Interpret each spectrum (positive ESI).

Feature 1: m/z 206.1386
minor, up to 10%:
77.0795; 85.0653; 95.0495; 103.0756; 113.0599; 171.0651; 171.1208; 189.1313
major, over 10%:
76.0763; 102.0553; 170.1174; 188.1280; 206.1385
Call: Dexpanthenol, C9H19NO4, [M+H]+, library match (level 2). SMILES CC(C)(CO)C(O)C(=O)NCCCO. Observed at 44 s.
Peak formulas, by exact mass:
- 206.1385 C9H20NO4+ precursor
- 188.1280 C9H18NO3+ (H2O lost)
- 170.1174 C9H16NO2+ (2 H2O lost)
- 113.0599 C6H9O2+ (C3H11NO2 lost)
- 103.0756 C5H11O2+ (piece *C(O)C(C)(C)CO)
- 102.0553 C4H8NO2+ (piece *C(=O)NCCCO)
- 95.0495 C6H7O+ (C3H13NO3 lost)
- 85.0653 C5H9O+ (C4H11NO3 lost)
- 76.0763 C3H10NO+ (C6H10O3 lost)

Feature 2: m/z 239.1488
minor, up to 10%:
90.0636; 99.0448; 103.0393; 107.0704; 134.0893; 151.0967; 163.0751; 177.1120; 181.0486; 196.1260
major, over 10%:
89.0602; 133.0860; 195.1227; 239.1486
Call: Composition C10H23O6+; not identified further. Class: Organooxygen compounds. Possibly formed in the source. Estimated probability 1.00. Observed at 50 s.
Peak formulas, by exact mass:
- 239.1486 C10H23O6+ precursor
- 195.1227 C8H19O5+ (C2H4O lost)
- 177.1120 C8H17O4+ (C2H6O2 lost)
- 151.0967 C6H15O4+ (C4H8O2 lost)
- 133.0860 C6H13O3+ (C4H10O3 lost)
- 89.0602 C4H9O2+ (C6H14O4 lost)

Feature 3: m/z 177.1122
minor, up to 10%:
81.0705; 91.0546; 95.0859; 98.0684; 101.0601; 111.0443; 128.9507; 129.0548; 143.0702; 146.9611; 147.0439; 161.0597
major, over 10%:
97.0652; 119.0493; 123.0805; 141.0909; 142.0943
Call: Composition C8H17O4+; not identified further. Estimated probability 1.00. Observed at 51 s.
Peak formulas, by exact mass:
- 143.0702 C7H11O3+ (CH6O lost)
- 141.0909 C8H13O2+ (2 H2O lost)
- 123.0805 C8H11O+ (3 H2O lost)
- 97.0652 C6H9O+ (C2H8O3 lost)
- 95.0859 C7H11+ (CH6O4 lost)
- 81.0705 C6H9+ (C2H8O4 lost)

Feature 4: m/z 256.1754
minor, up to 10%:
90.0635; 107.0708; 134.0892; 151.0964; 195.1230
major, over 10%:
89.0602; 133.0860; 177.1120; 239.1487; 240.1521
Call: [M+NH4]+ of C10H22O6: pentaethylene glycol, OCCOCCOCCOCCOCCO. Estimated probability 0.91. Observed at 52 s.
Peak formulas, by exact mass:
- 239.1487 C10H23O6+ (NH3 lost)
- 177.1120 C8H17O4+ (piece *CCOCCOCCOCCO)
- 151.0964 C6H15O4+ (piece *OCCOCCOCCO)
- 133.0860 C6H13O3+ (piece *CCOCCOCCO)
- 89.0602 C4H9O2+ (piece *CCOCCO)
Structure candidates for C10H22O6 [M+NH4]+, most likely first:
- pentaethylene glycol, OCCOCCOCCOCCOCCO, p=91%
- not listed, p=9%

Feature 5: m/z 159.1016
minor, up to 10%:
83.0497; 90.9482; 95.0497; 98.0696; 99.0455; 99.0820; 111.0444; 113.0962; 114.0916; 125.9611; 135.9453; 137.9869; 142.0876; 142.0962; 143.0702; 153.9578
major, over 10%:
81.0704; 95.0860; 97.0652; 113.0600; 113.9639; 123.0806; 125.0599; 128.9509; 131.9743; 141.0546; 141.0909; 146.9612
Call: Ion C8H15O3+, likely [M+H]+ of C8H14O3; structure open. Estimated probability 0.95. Observed at 55 s.
Peak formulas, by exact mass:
- 143.0702 C7H11O3+ (CH4 lost)
- 141.0909 C8H13O2+ (H2O lost)
- 125.0599 C7H9O2+ (CH6O lost)
- 123.0806 C8H11O+ (2 H2O lost)
- 113.0962 C7H13O+ (CH2O2 lost)
- 113.0600 C6H9O2+ (C2H6O lost)
- 111.0444 C6H7O2+ (C2H8O lost)
- 97.0652 C6H9O+ (C2H6O2 lost)
- 95.0860 C7H11+ (CH2O2 + H2O lost)
- 95.0497 C6H7O+ (C2H8O2 lost)
- 83.0497 C5H7O+ (C3H8O2 lost)
- 81.0704 C6H9+ (C2H6O3 lost)

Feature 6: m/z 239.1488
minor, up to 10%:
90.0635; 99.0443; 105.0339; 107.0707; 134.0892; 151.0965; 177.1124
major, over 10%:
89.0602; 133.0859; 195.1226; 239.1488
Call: Composition C10H23O6+; not identified further. Class: Organooxygen compounds. Possibly formed in the source. Estimated probability 1.00. Observed at 56 s.
Peak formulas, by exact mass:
- 239.1488 C10H23O6+ precursor
- 195.1226 C8H19O5+ (C2H4O lost)
- 177.1124 C8H17O4+ (C2H6O2 lost)
- 151.0965 C6H15O4+ (C4H8O2 lost)
- 133.0859 C6H13O3+ (C4H10O3 lost)
- 89.0602 C4H9O2+ (C6H14O4 lost)

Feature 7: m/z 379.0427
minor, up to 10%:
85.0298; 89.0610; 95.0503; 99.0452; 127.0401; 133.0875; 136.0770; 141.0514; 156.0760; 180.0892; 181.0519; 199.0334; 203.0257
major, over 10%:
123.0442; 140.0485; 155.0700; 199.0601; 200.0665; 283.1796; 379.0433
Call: Unassigned. Observed at 57 s.

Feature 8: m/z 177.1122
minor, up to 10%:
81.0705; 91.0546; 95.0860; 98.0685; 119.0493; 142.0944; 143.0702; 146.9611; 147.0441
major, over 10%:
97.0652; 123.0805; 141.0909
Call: Ion C8H17O4+, likely [M+H]+ of C8H16O4; structure open. Estimated probability 0.97. Observed at 57 s.
Peak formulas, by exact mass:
- 141.0909 C8H13O2+ (2 H2O lost)
- 123.0805 C8H11O+ (3 H2O lost)
- 97.0652 C6H9O+ (C2H8O3 lost)
- 95.0860 C7H11+ (CH6O4 lost)
- 81.0705 C6H9+ (C2H8O4 lost)
Structure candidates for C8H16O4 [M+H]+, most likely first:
- CC(O)C1(O)CCC(O)OC1C (in silico), p=18%
- 2,3-Dihydropyrenophorolic acid, CC(O)CCC(O)CCC(=O)O, p=4%
- not listed, p=78%

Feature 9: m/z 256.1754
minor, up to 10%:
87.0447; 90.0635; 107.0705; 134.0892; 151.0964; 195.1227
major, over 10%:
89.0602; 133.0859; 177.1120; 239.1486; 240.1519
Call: [M+NH4]+ of C10H22O6: pentaethylene glycol, OCCOCCOCCOCCOCCO. Class: Organooxygen compounds. Estimated probability 0.91. Observed at 58 s.
Peak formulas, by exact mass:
- 239.1486 C10H23O6+ (NH3 lost)
- 177.1120 C8H17O4+ (piece *CCOCCOCCOCCO)
- 151.0964 C6H15O4+ (piece *OCCOCCOCCO)
- 133.0859 C6H13O3+ (piece *CCOCCOCCO)
- 89.0602 C4H9O2+ (piece *CCOCCO)
Structure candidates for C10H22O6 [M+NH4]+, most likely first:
- pentaethylene glycol, OCCOCCOCCOCCOCCO, p=91%
- not listed, p=9%

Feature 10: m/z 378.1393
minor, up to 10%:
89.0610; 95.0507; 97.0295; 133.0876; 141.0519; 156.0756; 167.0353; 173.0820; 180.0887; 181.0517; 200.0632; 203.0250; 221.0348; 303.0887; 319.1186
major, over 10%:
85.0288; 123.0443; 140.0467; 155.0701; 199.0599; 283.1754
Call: [M+NH4]+ of C15H20O10: Glucosyringic acid, COc1cc(C(=O)O)cc(OC)c1OC1OC(CO)C(O)C(O)C1O, or an isomer much like it. Class: Tannins. Estimated probability 0.93. Observed at 59 s.
Peak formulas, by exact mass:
- 199.0599 C9H11O5+ (C6H13NO5 lost)
- 155.0701 C8H11O3+
- 140.0467 C7H8O3+•
- 123.0443 C7H7O2+
- 85.0288 C4H5O2+
Structure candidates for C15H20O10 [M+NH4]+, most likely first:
- Glucosyringic acid, COc1cc(C(=O)O)cc(OC)c1OC1OC(CO)C(O)C(O)C1O, p=40%
- Benzoic acid + 1O, 2MeO, O-Hex, COc1cc(C(=O)OC2OC(CO)C(O)C(O)C2O)cc(OC)c1O, p=12%
- not listed, p=48%

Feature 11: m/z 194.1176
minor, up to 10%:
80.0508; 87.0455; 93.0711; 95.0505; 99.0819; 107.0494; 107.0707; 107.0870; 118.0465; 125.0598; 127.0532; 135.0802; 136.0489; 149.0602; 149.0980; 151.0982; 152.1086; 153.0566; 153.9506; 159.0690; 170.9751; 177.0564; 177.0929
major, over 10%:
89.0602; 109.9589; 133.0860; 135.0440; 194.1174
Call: Composition C11H16NO2+; not identified further. Estimated probability 0.99. Observed at 60 s.
Peak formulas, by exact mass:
- 194.1174 C11H16NO2+ precursor
- 149.0602 C9H9O2+ (C2H7N lost)
- 135.0802 C9H11O+ (C2H5NO lost)
- 135.0440 C8H7O2+ (C3H9N lost)
- 125.0598 C7H9O2+ (C4H7N lost)
- 107.0494 C7H7O+ (C4H9NO lost)

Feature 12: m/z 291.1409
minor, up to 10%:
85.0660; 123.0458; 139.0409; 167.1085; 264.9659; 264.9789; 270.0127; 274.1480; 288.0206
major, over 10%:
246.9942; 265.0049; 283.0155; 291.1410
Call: Unassigned. Observed at 61 s.

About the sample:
Source given for the study: Bike
Instrument: Q Exactive
Preparation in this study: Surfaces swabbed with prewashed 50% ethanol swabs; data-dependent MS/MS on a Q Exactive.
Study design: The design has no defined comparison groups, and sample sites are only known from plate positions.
Extract: 50% ethanol swab
Material: swab of bike, helmet or lock surface
Setting: bike and helmet surfaces
Project: Wide MS Course Human Habitat Group 1
